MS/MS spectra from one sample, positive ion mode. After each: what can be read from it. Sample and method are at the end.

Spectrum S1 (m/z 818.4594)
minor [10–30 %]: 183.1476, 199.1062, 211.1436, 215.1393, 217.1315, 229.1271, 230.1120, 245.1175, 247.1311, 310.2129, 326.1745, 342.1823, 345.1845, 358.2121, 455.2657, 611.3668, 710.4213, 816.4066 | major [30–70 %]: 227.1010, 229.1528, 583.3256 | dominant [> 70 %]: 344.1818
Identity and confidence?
Unassigned. tR 356 s.

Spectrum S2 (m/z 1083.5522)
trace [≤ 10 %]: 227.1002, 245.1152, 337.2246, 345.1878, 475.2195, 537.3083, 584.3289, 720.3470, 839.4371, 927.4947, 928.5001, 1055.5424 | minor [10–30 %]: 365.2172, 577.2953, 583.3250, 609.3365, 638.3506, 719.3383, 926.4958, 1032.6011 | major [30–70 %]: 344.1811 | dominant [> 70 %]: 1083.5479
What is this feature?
Unassigned. tR 358 s.

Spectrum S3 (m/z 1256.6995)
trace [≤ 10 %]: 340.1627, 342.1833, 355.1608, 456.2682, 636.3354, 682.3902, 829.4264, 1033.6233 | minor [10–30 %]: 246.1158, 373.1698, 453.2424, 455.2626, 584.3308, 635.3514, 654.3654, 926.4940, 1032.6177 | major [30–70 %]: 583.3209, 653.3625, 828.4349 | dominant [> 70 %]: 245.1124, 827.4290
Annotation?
No confident match or formula. tR 341 s.

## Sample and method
Organism: Staphylococcus aureus
MS platform: impact
Medium: CA-MHB
Method: positive polarity, MS2
Strain: LAC
Time: 1.5 h
Dataset: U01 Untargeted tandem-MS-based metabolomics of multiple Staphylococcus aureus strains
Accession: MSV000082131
